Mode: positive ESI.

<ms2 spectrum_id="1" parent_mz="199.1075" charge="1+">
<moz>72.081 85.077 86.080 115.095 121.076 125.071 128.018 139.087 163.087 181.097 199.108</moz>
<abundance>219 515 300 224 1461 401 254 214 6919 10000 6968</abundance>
<ion>"" "C4H9N2+" "" "" "C7H9N2+ (loss of C2H6O3)" "C6H9N2O+ (loss of C3H6O2)" "" "" "C9H11N2O+ (loss of 2 H2O)" "C9H13N2O2+ (loss of H2O)" "precursor"</ion>
</ms2>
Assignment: C9H15N2O3+; most likely C9H14N2O3 as [M+H]+. No structure assigned. Class: Diazines. Observed at 2.9 min.
Candidates for C9H14N2O3 [M+H]+, with the chance of each: 2-Methyl-3-(2',3',4'-trihydroxybutyl)pyrazine, Cc1nccnc1CC(O)C(O)CO, p=0.13; 4-(6-methylpyrazin-2-yl)butane-1,2,3-triol, Cc1cncc(CC(O)C(O)CO)n1, p=0.13; other, p=0.74

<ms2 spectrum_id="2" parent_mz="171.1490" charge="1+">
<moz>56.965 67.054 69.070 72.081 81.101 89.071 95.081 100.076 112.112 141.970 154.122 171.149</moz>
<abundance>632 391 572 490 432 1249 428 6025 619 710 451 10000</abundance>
<ion>"" "C5H7+" "C5H9+" "C4H10N+ (loss of C5H9NO)" "" "C3H9N2O+ (loss of C6H10)" "" "C5H10NO+ (loss of C4H9N)" "C7H14N+ (loss of C2H5NO)" "" "" "precursor"</ion>
</ms2>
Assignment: Ion formula C9H19N2O+; adduct and structure open. Observed at 2.9 min.

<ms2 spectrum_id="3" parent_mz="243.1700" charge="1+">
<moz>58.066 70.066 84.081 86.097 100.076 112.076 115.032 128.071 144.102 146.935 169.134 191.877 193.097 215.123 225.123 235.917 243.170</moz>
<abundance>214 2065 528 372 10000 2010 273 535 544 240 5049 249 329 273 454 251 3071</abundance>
<ion>"" "C4H8N+" "C5H10N+" "" "C5H10NO+" "C6H10NO+" "" "C6H10NO2+" "C7H14NO2+ (loss of C5H9NO)" "" "C9H17N2O+ (loss of C3H6O2)" "" "" "" "" "" "precursor"</ion>
</ms2>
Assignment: Best ion formula, uncertain: C12H23N2O3+. Observed at 3.0 min.

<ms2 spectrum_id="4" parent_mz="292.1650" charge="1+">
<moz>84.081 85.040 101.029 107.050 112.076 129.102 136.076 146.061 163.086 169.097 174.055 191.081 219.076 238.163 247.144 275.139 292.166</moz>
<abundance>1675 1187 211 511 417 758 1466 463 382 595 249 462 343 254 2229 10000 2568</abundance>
<ion>"C5H10N+" "C3H5N2O+" "" "C7H7O+" "C6H10NO+" "C6H13N2O+" "C8H10NO+" "C9H8NO+" "" "" "" "C10H11N2O2+" "" "" "C14H19N2O2+ (loss of CH3NO)" "C15H19N2O3+ (loss of NH3)" "precursor"</ion>
</ms2>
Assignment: C15H22N3O3+; most likely C15H21N3O3 as [M+H]+. No structure assigned. Class: Carboxylic acids and derivatives. Observed at 3.0 min.

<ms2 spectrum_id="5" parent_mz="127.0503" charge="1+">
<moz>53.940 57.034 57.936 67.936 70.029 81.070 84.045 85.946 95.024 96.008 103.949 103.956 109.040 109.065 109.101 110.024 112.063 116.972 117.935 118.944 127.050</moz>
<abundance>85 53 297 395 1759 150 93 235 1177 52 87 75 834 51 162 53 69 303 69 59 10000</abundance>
<ion>"" "" "" "" "C3H4NO+ (loss of C2H3NO)" "" "C4H6NO+ (loss of HNCO)" "" "C4H3N2O+ (loss of CH4O)" "" "" "" "C5H5N2O+ (loss of H2O)" "" "" "" "" "" "" "" "precursor"</ion>
</ms2>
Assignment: C5H7N2O2+; most likely C5H6N2O2 as [M+H]+. No structure assigned. Class: Diazines. Observed at 3.0 min.
Candidates for C5H6N2O2 [M+H]+, with the chance of each: 6-methoxy-1H-pyrimidin-2-one, COc1ccnc(=O)[nH]1, p=0.10; 2-methoxy-1H-pyrimidin-6-one, COc1nccc(=O)[nH]1, p=0.06; other, p=0.84

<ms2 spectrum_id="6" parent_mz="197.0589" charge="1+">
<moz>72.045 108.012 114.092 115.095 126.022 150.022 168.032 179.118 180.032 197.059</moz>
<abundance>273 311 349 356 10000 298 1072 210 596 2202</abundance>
<ion>"" "" "" "" "C2H8NO3S+ (loss of C3H5NO)" "" "C4H10NO4S+ (loss of CH3N)" "" "C5H10NO4S+ (loss of NH3)" "precursor"</ion>
</ms2>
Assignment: C5H13N2O4S+; most likely C5H12N2O4S as [M+H]+. No structure assigned. Class: Carboxylic acids and derivatives. Observed at 3.0 min.
Candidates for C5H12N2O4S [M+H]+, with the chance of each: 2-(3-aminopropanoylamino)ethanesulfonic acid, NCCC(=O)NCCS(=O)(=O)O (in silico), p=0.20; 2-aminoethylsulfonyl 3-aminopropanoate, NCCC(=O)OS(=O)(=O)CCN, p=0.03; other, p=0.77

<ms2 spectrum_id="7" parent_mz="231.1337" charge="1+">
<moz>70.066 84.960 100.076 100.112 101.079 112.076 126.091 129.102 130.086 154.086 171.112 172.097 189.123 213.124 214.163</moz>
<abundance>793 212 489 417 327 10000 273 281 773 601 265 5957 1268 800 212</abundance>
<ion>"C4H8N+" "" "C5H10NO+" "C6H14N+" "" "C6H10NO+" "" "" "C6H12NO2+" "C8H12NO2+ (loss of C2H7NO2)" "" "C8H14NO3+ (loss of C2H5NO)" "C8H17N2O3+ (loss of C2H2O)" "C10H17N2O3+ (loss of H2O)" ""</ion>
</ms2>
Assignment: C10H19N2O4+; most likely C10H18N2O4 as [M+H]+. No structure assigned. Class: Carboxylic acids and derivatives. Observed at 3.0 min.

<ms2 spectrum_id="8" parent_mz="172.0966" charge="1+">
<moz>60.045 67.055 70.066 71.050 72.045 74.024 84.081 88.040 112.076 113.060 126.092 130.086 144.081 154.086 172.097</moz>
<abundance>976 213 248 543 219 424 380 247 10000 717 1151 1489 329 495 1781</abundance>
<ion>"C2H6NO+" "" "" "C4H7O+" "" "C2H4NO2+ (loss of C6H10O)" "" "" "C6H10NO+ (loss of C2H4O2)" "C6H9O2+ (loss of C2H5NO)" "C7H12NO+ (loss of CH2O2)" "C6H12NO2+ (loss of C2H2O)" "" "C8H12NO2+ (loss of H2O)" "precursor"</ion>
</ms2>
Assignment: Ion formula C8H14NO3+; adduct and structure open. Co-elutes with scan 7, which gives this ion as a fragment: possibly formed in the source. Observed at 3.0 min.

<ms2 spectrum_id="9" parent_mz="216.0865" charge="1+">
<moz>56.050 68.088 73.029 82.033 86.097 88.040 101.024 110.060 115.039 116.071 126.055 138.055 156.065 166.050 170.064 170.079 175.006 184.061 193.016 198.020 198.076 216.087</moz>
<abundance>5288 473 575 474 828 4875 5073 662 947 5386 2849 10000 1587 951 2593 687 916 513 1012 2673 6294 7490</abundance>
<ion>"C3H6N+" "" "C3H5O2+" "" "C5H12N+" "C3H6NO2+" "C4H5O3+" "C6H8NO+" "C5H7O3+" "C5H10NO2+" "C6H8NO2+ (loss of C3H6O3)" "C7H8NO2+ (loss of C2H6O3)" "C7H10NO3+ (loss of C2H4O2)" "C8H8NO3+ (loss of CH6O2)" "" "" "" "C8H10NO4+ (loss of CH4O)" "" "" "C9H12NO4+ (loss of H2O)" "precursor"</ion>
</ms2>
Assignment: Ion formula C9H14NO5+; adduct and structure open. Class: Carboxylic acids and derivatives. Observed at 3.0 min.

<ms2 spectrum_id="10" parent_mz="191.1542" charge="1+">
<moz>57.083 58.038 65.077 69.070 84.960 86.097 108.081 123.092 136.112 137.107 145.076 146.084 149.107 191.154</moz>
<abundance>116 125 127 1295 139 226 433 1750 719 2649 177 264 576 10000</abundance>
<ion>"" "" "" "C5H9+" "" "C5H12N+" "C7H10N+ (loss of C5H9N)" "C7H11N2+ (loss of C5H8)" "C9H14N+ (loss of C3H5N)" "C8H13N2+ (loss of C4H6)" "" "" "C9H13N2+ (loss of C3H6)" "precursor"</ion>
</ms2>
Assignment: Ion formula C12H19N2+; adduct and structure open. Observed at 3.0 min.

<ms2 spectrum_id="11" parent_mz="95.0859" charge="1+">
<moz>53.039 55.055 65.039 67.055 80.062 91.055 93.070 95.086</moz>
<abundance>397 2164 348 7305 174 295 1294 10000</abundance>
<ion>"C4H5+ (loss of C3H6)" "C4H7+ (loss of C3H4)" "C5H5+ (loss of C2H6)" "C5H7+ (loss of C2H4)" "" "" "" "precursor"</ion>
</ms2>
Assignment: Ion formula C7H11+; adduct and structure open. Observed at 3.1 min.
Candidates for C7H12O [M+H-H2O]+, with the chance of each: 2E,4Z-Heptadien-1-ol, CCC=CC=CCO, p=0.13; other, p=0.87

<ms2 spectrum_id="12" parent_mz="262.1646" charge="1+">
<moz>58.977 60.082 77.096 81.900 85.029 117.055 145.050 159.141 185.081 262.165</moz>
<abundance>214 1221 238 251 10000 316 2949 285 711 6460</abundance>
<ion>"" "C3H10N+" "" "" "C4H5O2+" "" "C6H9O4+" "" "C9H13O4+ (loss of C3H11NO)" "precursor"</ion>
</ms2>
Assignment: Level 3: CAR 5:0;O | C12H23NO5 | [M+H]+. Observed at 3.1 min.

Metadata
Organism: Caenorhabditis elegans
Mass spectrometer: Q Exactive HF
Material: spent medium (exo-metabolome)
Genotype: wild type (N2)
Method: MS2 acquisition: top5
Title: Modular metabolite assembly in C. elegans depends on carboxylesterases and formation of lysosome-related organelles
